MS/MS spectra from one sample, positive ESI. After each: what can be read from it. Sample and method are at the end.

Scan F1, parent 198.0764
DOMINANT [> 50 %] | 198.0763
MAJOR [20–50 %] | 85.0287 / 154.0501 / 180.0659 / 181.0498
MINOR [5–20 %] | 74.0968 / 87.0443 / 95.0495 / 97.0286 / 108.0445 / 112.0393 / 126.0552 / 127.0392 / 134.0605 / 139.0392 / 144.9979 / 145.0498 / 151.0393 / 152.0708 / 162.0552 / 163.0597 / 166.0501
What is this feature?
Formula only (level 4): ion C9H12NO4+; adduct uncertain. It comes off at 21 s.
Peak formulas, by exact mass: 198.0763 C9H12NO4+ (precursor); 181.0498 C9H9O4+ (NH3 lost); 180.0659 C9H10NO3+ (H2O lost); 166.0501 C8H8NO3+ (CH4O lost); 162.0552 C9H8NO2+ (2 H2O lost); 154.0501 C7H8NO3+ (C2H4O lost); 152.0708 C8H10NO2+ (CH2O2 lost); 151.0393 C8H7O3+ (CH5NO lost); 145.0498 C6H9O4+ (C3H3N lost); 139.0392 C7H7O3+ (C2H5NO lost); 134.0605 C8H8NO+ (CH2O2 + H2O lost); 127.0392 C6H7O3+ (C3H5NO lost); 126.0552 C6H8NO2+ (C3H4O2 lost); 112.0393 C5H6NO2+ (C4H6O2 lost); 108.0445 C6H6NO+ (C3H6O3 lost); 97.0286 C5H5O2+ (C4H7NO2 lost); 95.0495 C6H7O+ (C3H5NO3 lost); 87.0443 C4H7O2+ (C5H5NO2 lost); 85.0287 C4H5O2+ (C5H7NO2 lost)

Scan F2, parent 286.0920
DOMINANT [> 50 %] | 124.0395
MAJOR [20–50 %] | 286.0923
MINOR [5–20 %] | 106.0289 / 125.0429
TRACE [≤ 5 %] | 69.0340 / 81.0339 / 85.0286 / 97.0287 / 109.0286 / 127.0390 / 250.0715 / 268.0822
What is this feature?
C12H16NO7+; most likely C12H15NO7 as [M+H]+. No structure assigned. It comes off at 25 s.
Peak formulas, by exact mass: 286.0923 C12H16NO7+ (precursor); 124.0395 C6H6NO2+ (C6H10O5 lost); 106.0289 C6H4NO+ (C6H12O6 lost)

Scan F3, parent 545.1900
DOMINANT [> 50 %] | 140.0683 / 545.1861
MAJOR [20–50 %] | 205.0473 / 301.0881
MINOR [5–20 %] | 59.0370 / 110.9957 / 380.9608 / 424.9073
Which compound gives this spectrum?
No confident match or formula. It comes off at 35 s.

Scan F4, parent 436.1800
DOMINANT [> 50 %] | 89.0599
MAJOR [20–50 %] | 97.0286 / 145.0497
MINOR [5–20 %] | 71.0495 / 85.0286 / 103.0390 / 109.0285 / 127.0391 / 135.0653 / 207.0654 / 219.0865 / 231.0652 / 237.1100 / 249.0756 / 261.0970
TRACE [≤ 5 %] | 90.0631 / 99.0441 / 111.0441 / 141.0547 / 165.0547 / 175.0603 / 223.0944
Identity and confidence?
C18H30NO11+; most likely C18H26O11 as [M+NH4]+. No structure assigned. Class: Organooxygen compounds. It comes off at 96 s.
Peak formulas, by exact mass: 261.0970 C11H17O7+ (C7H13NO4 lost); 231.0652 C13H11O4+; 219.0865 C9H15O6+; 207.0654 C11H11O4+; 145.0497 C6H9O4+; 141.0547 C7H9O3+; 135.0653 C5H11O4+; 127.0391 C6H7O3+; 109.0285 C6H5O2+; 103.0390 C4H7O3+; 99.0441 C5H7O2+; 97.0286 C5H5O2+; 89.0599 C4H9O2+; 85.0286 C4H5O2+; 71.0495 C4H7O+

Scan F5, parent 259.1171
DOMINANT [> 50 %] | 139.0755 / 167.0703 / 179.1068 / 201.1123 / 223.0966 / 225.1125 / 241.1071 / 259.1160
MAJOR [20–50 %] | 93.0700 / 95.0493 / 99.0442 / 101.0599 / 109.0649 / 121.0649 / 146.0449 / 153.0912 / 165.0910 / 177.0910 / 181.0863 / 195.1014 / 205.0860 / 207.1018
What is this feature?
Ion formula probably C12H19O6+. It comes off at 102 s.
Peak formulas, by exact mass: 259.1160 C12H19O6+ (precursor); 241.1071 C12H17O5+ (H2O lost); 223.0966 C12H15O4+ (2 H2O lost); 205.0860 C12H13O3+ (3 H2O lost); 201.1123 C10H17O4+ (C2H2O2 lost); 195.1014 C11H15O3+ (CH2O2 + H2O lost); 181.0863 C10H13O3+ (C2H6O3 lost); 179.1068 C11H15O2+ (CH4O4 lost); 177.0910 C11H13O2+ (CH6O4 lost); 167.0703 C9H11O3+ (C3H8O3 lost); 165.0910 C10H13O2+ (C2H6O4 lost); 153.0912 C9H13O2+ (C3H6O4 lost); 139.0755 C8H11O2+ (C4H8O4 lost); 121.0649 C8H9O+ (C4H10O5 lost); 109.0649 C7H9O+ (C5H10O5 lost); 101.0599 C5H9O2+ (C7H10O4 lost); 99.0442 C5H7O2+ (C7H12O4 lost); 95.0493 C6H7O+ (C6H12O5 lost); 93.0700 C7H9+ (C5H10O6 lost)

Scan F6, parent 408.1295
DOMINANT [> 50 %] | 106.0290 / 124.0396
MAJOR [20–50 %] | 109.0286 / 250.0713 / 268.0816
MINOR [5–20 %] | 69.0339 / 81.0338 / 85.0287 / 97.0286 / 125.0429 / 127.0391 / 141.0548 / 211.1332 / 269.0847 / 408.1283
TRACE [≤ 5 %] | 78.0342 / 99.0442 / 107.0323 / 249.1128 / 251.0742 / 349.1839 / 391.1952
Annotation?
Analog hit: Poliothrysoside | O=C(OCC1OC(Oc2ccc(O)cc2CO)C(O)C(O)C1O)c1ccccc1 | [M+H]+ | delta +0.9952 | +N -CH. 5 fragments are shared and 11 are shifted. That gives C19H21NO9 ([M+H]+). The link is tentative. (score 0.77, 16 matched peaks). It comes off at 111 s.
Peak formulas, by exact mass: 408.1283 C19H22NO9+ (precursor); 268.0816 C12H14NO6+ (C7H8O3 lost); 250.0713 C12H12NO5+ (C7H10O4 lost); 141.0548 C7H9O3+; 127.0391 C6H7O3+; 124.0396 C6H6NO2+; 109.0286 C6H5O2+; 106.0290 C6H4NO+; 97.0286 C5H5O2+; 85.0287 C4H5O2+; 81.0338 C5H5O+; 78.0342 C5H4N+

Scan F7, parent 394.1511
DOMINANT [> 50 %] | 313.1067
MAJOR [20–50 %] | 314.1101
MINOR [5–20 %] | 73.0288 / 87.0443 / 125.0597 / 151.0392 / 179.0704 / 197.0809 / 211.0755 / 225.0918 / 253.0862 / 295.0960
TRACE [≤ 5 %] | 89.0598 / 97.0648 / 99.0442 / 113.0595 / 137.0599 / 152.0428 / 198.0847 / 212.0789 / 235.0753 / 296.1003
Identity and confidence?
C19H24NO8+; most likely C19H20O8 as [M+NH4]+. No structure assigned. It comes off at 116 s.
Peak formulas, by exact mass: 313.1067 C18H17O5+ (CH7NO3 lost); 295.0960 C18H15O4+ (CH9NO4 lost); 253.0862 C16H13O3+ (C3H11NO5 lost); 225.0918 C15H13O2+ (C4H11NO6 lost); 211.0755 C14H11O2+ (C5H13NO6 lost); 197.0809 C10H13O4+ (C9H11NO4 lost); 179.0704 C10H11O3+; 151.0392 C8H7O3+; 125.0597 C7H9O2+; 87.0443 C4H7O2+; 73.0288 C3H5O2+

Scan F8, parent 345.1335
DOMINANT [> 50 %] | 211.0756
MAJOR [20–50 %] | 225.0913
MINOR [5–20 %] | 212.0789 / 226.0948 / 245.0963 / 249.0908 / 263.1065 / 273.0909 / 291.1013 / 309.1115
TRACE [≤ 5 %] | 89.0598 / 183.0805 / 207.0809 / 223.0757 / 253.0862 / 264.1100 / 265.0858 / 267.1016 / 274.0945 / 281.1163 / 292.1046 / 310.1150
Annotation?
C19H21O6+; most likely C19H20O6 as [M+H]+. No structure assigned. It comes off at 125 s.
Candidates for C19H20O6 [M+H]+, with the chance of each: carpinontriol B, O=C1CCc2ccc(O)c(c2)-c2cc(ccc2O)CC(O)C(O)C1O: 0.13; Carpinontriol A, O=C1CC(O)C(O)Cc2ccc(O)c(c2)-c2cc(ccc2O)CC1O: 0.11; O=C1CC(O)Cc2ccc(O)c(c2)-c2cc(ccc2O)CC(O)C1O: 0.04; other: 0.72
Peak formulas, by exact mass: 309.1115 C19H17O4+ (2 H2O lost); 291.1013 C19H15O3+ (3 H2O lost); 273.0909 C19H13O2+ (H8O4 lost); 263.1065 C18H15O2+ (CH6O4 lost); 253.0862 C16H13O3+ (C3H8O3 lost); 249.0908 C17H13O2+ (C2H8O4 lost); 245.0963 C18H13O+ (CH8O5 lost); 225.0913 C15H13O2+ (C4H8O4 lost); 211.0756 C14H11O2+ (C5H10O4 lost)

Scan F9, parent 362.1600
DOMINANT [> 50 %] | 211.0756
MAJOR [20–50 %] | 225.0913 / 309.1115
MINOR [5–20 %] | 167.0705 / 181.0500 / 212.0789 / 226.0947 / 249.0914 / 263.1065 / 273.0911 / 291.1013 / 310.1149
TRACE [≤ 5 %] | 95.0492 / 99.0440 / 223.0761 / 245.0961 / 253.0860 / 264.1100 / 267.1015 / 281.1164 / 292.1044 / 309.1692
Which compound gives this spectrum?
C19H24NO6+; most likely C19H20O6 as [M+NH4]+. No structure assigned. It comes off at 125 s.
Candidates for C19H20O6 [M+NH4]+, with the chance of each: carpinontriol B, O=C1CCc2ccc(O)c(c2)-c2cc(ccc2O)CC(O)C(O)C1O: 0.18; Carpinontriol A, O=C1CC(O)C(O)Cc2ccc(O)c(c2)-c2cc(ccc2O)CC1O: 0.08; O=C1CC(O)Cc2ccc(O)c(c2)-c2cc(ccc2O)CC(O)C1O: 0.08; other: 0.66
Peak formulas, by exact mass: 309.1115 C19H17O4+ (2 H2O + NH3 lost); 291.1013 C19H15O3+ (H9NO3 lost); 273.0911 C19H13O2+ (H11NO4 lost); 263.1065 C18H15O2+ (CH9NO4 lost); 253.0860 C16H13O3+ (C3H11NO3 lost); 249.0914 C17H13O2+ (C2H11NO4 lost); 225.0913 C15H13O2+ (C4H11NO4 lost); 211.0756 C14H11O2+ (C5H13NO4 lost); 181.0500 C9H9O4+ (C10H15NO2 lost); 167.0705 C9H11O3+ (C10H13NO3 lost)

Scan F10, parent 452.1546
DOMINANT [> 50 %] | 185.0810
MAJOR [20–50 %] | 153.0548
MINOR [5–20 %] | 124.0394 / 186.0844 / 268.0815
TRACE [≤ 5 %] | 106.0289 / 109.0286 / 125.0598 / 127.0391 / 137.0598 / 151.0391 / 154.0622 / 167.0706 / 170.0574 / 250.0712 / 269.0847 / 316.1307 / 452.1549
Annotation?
C21H26NO10+; most likely C21H25NO10 as [M+H]+. No structure assigned. It comes off at 134 s.
Candidates for C21H25NO10 [M+H]+, with the chance of each: COc1cc(OC2OC(COC(=O)c3cccnc3)C(O)C(O)C2O)cc(OC)c1OC (in silico): 0.22; other: 0.78
Peak formulas, by exact mass: 452.1549 C21H26NO10+ (precursor); 268.0815 C12H14NO6+ (C9H12O4 lost); 185.0810 C9H13O4+; 153.0548 C8H9O3+; 124.0394 C6H6NO2+

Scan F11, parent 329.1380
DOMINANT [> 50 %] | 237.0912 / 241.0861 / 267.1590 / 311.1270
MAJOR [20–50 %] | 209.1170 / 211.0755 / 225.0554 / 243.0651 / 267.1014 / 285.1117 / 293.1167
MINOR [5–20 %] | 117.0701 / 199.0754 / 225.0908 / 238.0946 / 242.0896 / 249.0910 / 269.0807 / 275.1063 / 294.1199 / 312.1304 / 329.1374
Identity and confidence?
Ion formula C19H21O5+; adduct and structure open. It comes off at 138 s.
Peak formulas, by exact mass: 329.1374 C19H21O5+ (precursor); 311.1270 C19H19O4+ (H2O lost); 293.1167 C19H17O3+ (2 H2O lost); 285.1117 C17H17O4+ (C2H4O lost); 275.1063 C19H15O2+ (3 H2O lost); 269.0807 C16H13O4+ (C3H8O lost); 267.1014 C17H15O3+ (C2H6O2 lost); 249.0910 C17H13O2+ (C2H8O3 lost); 243.0651 C14H11O4+ (C5H10O lost); 241.0861 C15H13O3+ (C4H8O2 lost); 237.0912 C16H13O2+ (C3H8O3 lost); 225.0908 C15H13O2+ (C4H8O3 lost); 225.0554 C14H9O3+ (C5H12O2 lost); 211.0755 C14H11O2+ (C5H10O3 lost); 209.1170 C12H17O3+ (C7H4O2 lost); 199.0754 C13H11O2+ (C6H10O3 lost); 117.0701 C9H9+

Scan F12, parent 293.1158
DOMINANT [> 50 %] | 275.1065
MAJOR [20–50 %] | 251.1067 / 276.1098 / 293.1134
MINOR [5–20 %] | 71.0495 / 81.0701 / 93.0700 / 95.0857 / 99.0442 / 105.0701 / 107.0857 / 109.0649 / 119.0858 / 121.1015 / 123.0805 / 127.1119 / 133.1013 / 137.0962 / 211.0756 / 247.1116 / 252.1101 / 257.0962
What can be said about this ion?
C19H17O3+; most likely C19H16O3 as [M+H]+. No structure assigned. It comes off at 143 s.
Peak formulas, by exact mass: 275.1065 C19H15O2+ (H2O lost); 257.0962 C19H13O+ (2 H2O lost); 251.1067 C17H15O2+ (C2H2O lost); 247.1116 C18H15O+ (CH2O2 lost); 211.0756 C14H11O2+ (C5H6O lost); 123.0805 C8H11O+ (C11H6O2 lost); 119.0858 C9H11+ (C10H6O3 lost); 109.0649 C7H9O+ (C12H8O2 lost); 107.0857 C8H11+ (C11H6O3 lost); 105.0701 C8H9+ (C11H8O3 lost); 99.0442 C5H7O2+ (C14H10O lost); 95.0857 C7H11+ (C12H6O3 lost); 93.0700 C7H9+; 81.0701 C6H9+; 71.0495 C4H7O+

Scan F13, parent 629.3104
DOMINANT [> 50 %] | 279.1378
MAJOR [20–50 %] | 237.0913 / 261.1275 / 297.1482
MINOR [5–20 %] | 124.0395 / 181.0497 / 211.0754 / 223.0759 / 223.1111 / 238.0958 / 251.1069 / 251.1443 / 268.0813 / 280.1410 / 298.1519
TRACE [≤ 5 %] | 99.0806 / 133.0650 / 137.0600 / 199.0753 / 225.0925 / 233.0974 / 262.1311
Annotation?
Ion formula C38H45O8+; adduct and structure open. It comes off at 145 s.
Peak formulas, by exact mass: 297.1482 C19H21O3+; 279.1378 C19H19O2+; 261.1275 C19H17O+; 251.1443 C18H19O+; 251.1069 C17H15O2+; 237.0913 C16H13O2+; 223.1111 C16H15O+; 223.0759 C15H11O2+; 211.0754 C14H11O2+; 181.0497 C9H9O4+; 133.0650 C9H9O+; 99.0806 C6H11O+

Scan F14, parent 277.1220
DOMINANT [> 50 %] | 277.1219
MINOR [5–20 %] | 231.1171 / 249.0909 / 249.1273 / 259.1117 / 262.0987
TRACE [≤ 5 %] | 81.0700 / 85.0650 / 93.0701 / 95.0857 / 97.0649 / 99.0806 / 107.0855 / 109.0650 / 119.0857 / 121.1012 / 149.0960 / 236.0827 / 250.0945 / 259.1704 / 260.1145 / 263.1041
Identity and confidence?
Ion formula C19H17O2+; adduct and structure open. It comes off at 164 s.
Peak formulas, by exact mass: 277.1219 C19H17O2+ (precursor); 262.0987 C18H14O2+•; 259.1117 C19H15O+ (H2O lost); 249.1273 C18H17O+ (CO lost); 249.0909 C17H13O2+ (C2H4 lost); 236.0827 C16H12O2+•; 231.1171 C18H15+ (CH2O2 lost); 119.0857 C9H11+ (C10H6O2 lost); 109.0650 C7H9O+ (C12H8O lost); 107.0855 C8H11+ (C11H6O2 lost); 97.0649 C6H9O+ (C13H8O lost); 95.0857 C7H11+ (C12H6O2 lost); 93.0701 C7H9+ (C12H8O2 lost); 85.0650 C5H9O+ (C14H8O lost); 81.0700 C6H9+ (C13H8O2 lost)

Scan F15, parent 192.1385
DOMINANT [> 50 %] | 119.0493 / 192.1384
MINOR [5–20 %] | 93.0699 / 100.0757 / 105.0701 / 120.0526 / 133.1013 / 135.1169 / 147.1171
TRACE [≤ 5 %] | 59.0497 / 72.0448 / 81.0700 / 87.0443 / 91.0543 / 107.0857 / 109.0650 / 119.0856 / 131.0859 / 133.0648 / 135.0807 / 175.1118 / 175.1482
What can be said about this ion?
Tentative: DEET (C12H17NO, [M+H]+), CCN(CC)C(=O)c1cccc(C)c1, or a close isomer. Class: Benzenoids > Benzene and substituted derivatives. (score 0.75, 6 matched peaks). It comes off at 186 s.
Peak formulas, by exact mass: 192.1384 C12H18NO+ (precursor); 119.0493 C8H7O+ (C4H11N lost); 109.0650 C7H9O+ (C5H9N lost); 100.0757 C5H10NO+ (C7H8 lost); 91.0543 C7H7+ (C5H11NO lost); 72.0448 C3H6NO+ (C9H12 lost)

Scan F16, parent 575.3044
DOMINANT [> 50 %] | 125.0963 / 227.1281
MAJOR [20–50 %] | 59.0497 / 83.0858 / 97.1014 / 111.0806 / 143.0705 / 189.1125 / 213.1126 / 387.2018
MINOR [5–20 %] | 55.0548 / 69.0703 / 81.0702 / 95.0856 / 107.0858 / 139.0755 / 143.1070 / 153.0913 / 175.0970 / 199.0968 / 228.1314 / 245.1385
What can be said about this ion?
Ion formula C28H47O12+; adduct and structure open. Another ion of the same compound would help confirm this. It comes off at 207 s.
Peak formulas, by exact mass: 387.2018 C19H31O8+ (C9H16O4 lost); 245.1385 C12H21O5+; 227.1281 C12H19O4+; 213.1126 C11H17O4+; 199.0968 C10H15O4+; 189.1125 C9H17O4+; 175.0970 C8H15O4+; 153.0913 C9H13O2+; 143.1070 C8H15O2+; 143.0705 C7H11O3+; 139.0755 C8H11O2+; 125.0963 C8H13O+; 111.0806 C7H11O+; 107.0858 C8H11+; 97.1014 C7H13+; 95.0856 C7H11+; 83.0858 C6H11+; 81.0702 C6H9+; 69.0703 C5H9+; 59.0497 C3H7O+; 55.0548 C4H7+

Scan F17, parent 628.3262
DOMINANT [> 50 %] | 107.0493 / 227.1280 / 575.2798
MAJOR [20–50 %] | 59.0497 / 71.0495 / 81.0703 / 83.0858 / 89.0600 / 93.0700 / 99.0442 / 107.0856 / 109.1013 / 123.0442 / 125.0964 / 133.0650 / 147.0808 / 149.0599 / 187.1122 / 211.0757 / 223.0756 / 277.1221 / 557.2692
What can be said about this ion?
Ion formula C29H51NNaO12+; adduct and structure open. Another ion of the same compound would help confirm this. It comes off at 213 s.
Peak formulas, by exact mass: 227.1280 C12H19O4+; 223.0756 C15H11O2+; 211.0757 C14H11O2+; 187.1122 C13H15O+; 149.0599 C9H9O2+; 147.0808 C10H11O+; 133.0650 C9H9O+; 125.0964 C8H13O+; 123.0442 C7H7O2+; 109.1013 C8H13+; 107.0856 C8H11+; 107.0493 C7H7O+; 99.0442 C5H7O2+; 93.0700 C7H9+; 89.0600 C4H9O2+; 83.0858 C6H11+; 81.0703 C6H9+; 71.0495 C4H7O+; 59.0497 C3H7O+

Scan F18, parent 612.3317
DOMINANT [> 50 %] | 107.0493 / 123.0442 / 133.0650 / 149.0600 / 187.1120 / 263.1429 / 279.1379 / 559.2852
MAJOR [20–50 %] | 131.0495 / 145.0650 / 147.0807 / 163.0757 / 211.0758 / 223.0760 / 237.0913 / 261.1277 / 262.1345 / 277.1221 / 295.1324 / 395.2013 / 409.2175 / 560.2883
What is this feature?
C38H46NO6+; most likely C38H42O6 as [M+NH4]+. No structure assigned. It comes off at 239 s.
Peak formulas, by exact mass: 559.2852 C38H39O4+ (2 H2O + NH3 lost); 409.2175 C29H29O2+; 395.2013 C28H27O2+; 295.1324 C19H19O3+; 279.1379 C19H19O2+; 277.1221 C19H17O2+; 263.1429 C19H19O+; 262.1345 C19H18O+•; 261.1277 C19H17O+; 237.0913 C16H13O2+; 223.0760 C15H11O2+; 211.0758 C14H11O2+; 187.1120 C13H15O+; 163.0757 C10H11O2+; 149.0600 C9H9O2+; 147.0807 C10H11O+; 145.0650 C10H9O+; 133.0650 C9H9O+; 131.0495 C9H7O+; 123.0442 C7H7O2+; 107.0493 C7H7O+

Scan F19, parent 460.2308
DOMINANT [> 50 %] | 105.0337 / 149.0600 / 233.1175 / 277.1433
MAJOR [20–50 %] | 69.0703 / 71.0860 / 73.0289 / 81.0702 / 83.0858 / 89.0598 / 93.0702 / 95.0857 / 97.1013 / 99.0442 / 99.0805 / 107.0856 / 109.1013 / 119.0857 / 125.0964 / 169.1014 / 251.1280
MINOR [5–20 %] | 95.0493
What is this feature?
C25H34NO7+; most likely C25H30O7 as [M+NH4]+. No structure assigned. Class: Benzene and substituted derivatives. It comes off at 243 s.
Peak formulas, by exact mass: 277.1433 C16H21O4+ (C9H13NO3 lost); 251.1280 C14H19O4+; 233.1175 C14H17O3+; 169.1014 C13H13+; 149.0600 C9H9O2+; 125.0964 C8H13O+; 119.0857 C9H11+; 109.1013 C8H13+; 107.0856 C8H11+; 105.0337 C7H5O+; 99.0805 C6H11O+; 99.0442 C5H7O2+; 97.1013 C7H13+; 95.0857 C7H11+; 95.0493 C6H7O+; 93.0702 C7H9+; 83.0858 C6H11+; 81.0702 C6H9+; 73.0289 C3H5O2+; 71.0860 C5H11+; 69.0703 C5H9+

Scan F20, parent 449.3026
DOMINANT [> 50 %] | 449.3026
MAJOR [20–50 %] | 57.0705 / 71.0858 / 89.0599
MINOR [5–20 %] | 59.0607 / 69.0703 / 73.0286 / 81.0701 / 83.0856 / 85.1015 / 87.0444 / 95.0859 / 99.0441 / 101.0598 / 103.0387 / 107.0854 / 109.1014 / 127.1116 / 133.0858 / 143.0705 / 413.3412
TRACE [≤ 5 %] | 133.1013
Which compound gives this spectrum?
C28H42NaO3+; most likely C28H42O3 as [M+Na]+. No structure assigned. Another ion of the same compound would help confirm this. It comes off at 305 s.
Peak formulas, by exact mass: 449.3026 C28H42NaO3+ (precursor); 143.0705 C7H11O3+; 133.1013 C10H13+; 127.1116 C8H15O+; 109.1014 C8H13+; 107.0854 C8H11+; 103.0387 C4H7O3+; 101.0598 C5H9O2+; 99.0441 C5H7O2+; 95.0859 C7H11+; 87.0444 C4H7O2+; 85.1015 C6H13+; 83.0856 C6H11+; 81.0701 C6H9+; 73.0286 C3H5O2+; 71.0858 C5H11+; 69.0703 C5H9+; 57.0705 C4H9+

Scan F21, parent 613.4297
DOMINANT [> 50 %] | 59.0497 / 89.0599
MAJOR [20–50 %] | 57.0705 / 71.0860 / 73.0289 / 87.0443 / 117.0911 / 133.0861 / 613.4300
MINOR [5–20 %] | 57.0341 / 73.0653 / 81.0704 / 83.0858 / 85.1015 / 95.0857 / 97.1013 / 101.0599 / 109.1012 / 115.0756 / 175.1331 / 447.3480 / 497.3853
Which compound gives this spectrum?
C32H62NaO9+; most likely C32H62O9 as [M+Na]+. No structure assigned. Class: Fatty Acyls. Another ion of the same compound would help confirm this. It comes off at 321 s.
Peak formulas, by exact mass: 613.4300 C32H62NaO9+ (precursor); 447.3480 C26H48NaO4+ (C6H14O5 lost); 175.1331 C9H19O3+; 117.0911 C6H13O2+; 115.0756 C6H11O2+; 109.1012 C8H13+; 101.0599 C5H9O2+; 97.1013 C7H13+; 95.0857 C7H11+; 87.0443 C4H7O2+; 85.1015 C6H13+; 83.0858 C6H11+; 81.0704 C6H9+; 73.0653 C4H9O+; 73.0289 C3H5O2+; 71.0860 C5H11+; 59.0497 C3H7O+; 57.0705 C4H9+; 57.0341 C3H5O+

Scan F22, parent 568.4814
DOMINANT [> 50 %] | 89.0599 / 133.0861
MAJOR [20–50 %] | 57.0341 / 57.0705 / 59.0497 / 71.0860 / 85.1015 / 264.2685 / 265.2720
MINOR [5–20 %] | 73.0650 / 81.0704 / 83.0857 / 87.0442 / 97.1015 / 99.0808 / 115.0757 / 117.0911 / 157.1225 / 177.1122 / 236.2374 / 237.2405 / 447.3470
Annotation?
Ion formula C30H66NO8+; adduct and structure open. Class: Organooxygen compounds. It comes off at 331 s.
Peak formulas, by exact mass: 264.2685 C18H34N+; 236.2374 C16H30N+; 157.1225 C9H17O2+; 117.0911 C6H13O2+; 115.0757 C6H11O2+; 99.0808 C6H11O+; 97.1015 C7H13+; 87.0442 C4H7O2+; 85.1015 C6H13+; 83.0857 C6H11+; 81.0704 C6H9+; 73.0650 C4H9O+; 71.0860 C5H11+; 59.0497 C3H7O+; 57.0705 C4H9+; 57.0341 C3H5O+

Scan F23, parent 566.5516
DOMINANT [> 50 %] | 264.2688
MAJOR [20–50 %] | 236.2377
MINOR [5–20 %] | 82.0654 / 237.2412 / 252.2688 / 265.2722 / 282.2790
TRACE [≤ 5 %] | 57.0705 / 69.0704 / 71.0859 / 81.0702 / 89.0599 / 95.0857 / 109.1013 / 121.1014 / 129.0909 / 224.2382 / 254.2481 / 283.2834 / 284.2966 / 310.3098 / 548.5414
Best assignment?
Lipid: Cer 36:1;O2 (C36H71NO3, [M+H]+). It comes off at 332 s.
Peak formulas, by exact mass: 548.5414 C36H70NO2+ (H2O lost); 310.3098 C20H40NO+; 282.2790 C18H36NO+; 264.2688 C18H34N+; 254.2481 C16H32NO+; 252.2688 C17H34N+; 236.2377 C16H30N+; 82.0654 C5H8N+; 57.0705 C4H9+

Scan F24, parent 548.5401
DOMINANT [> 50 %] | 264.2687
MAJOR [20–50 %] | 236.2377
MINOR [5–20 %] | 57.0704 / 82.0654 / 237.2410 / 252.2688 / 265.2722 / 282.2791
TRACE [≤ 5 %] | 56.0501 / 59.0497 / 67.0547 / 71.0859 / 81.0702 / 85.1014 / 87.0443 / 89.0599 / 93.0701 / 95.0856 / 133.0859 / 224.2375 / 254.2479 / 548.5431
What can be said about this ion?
ceramide; Cer 36:1;O2; C36H71NO3; [M+H-H2O]+. It comes off at 336 s.
Peak formulas, by exact mass: 548.5431 C36H70NO2+ (precursor); 282.2791 C18H36NO+; 264.2687 C18H34N+; 254.2479 C16H32NO+; 252.2688 C17H34N+; 236.2377 C16H30N+; 95.0856 C7H11+; 82.0654 C5H8N+; 71.0859 C5H11+; 57.0704 C4H9+

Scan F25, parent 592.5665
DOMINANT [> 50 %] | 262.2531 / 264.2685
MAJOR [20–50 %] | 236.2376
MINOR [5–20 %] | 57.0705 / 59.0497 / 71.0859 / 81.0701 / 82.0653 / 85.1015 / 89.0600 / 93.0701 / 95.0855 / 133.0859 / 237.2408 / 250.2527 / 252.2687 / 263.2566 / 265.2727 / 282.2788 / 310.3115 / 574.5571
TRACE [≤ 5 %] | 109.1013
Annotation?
Fragments are those of a ceramide. Mass fits Cer 38:2;O2, C38H73NO3, as [M+H]+. Only the total of carbons and double bonds is known. It comes off at 338 s.
Peak formulas, by exact mass: 574.5571 C38H72NO2+ (H2O lost); 310.3115 C20H40NO+; 282.2788 C18H36NO+; 264.2685 C18H34N+; 262.2531 C18H32N+; 252.2687 C17H34N+; 250.2527 C17H32N+; 236.2376 C16H30N+; 109.1013 C8H13+; 95.0855 C7H11+; 93.0701 C7H9+; 85.1015 C6H13+; 82.0653 C5H8N+; 81.0701 C6H9+; 71.0859 C5H11+; 59.0497 C3H7O+; 57.0705 C4H9+

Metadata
Organism or sample type: Homo sapiens
Acquired on: Q Exactive
Method: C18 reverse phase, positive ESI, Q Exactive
Extract: ethanol-water (9:1)
Material: feces
MassIVE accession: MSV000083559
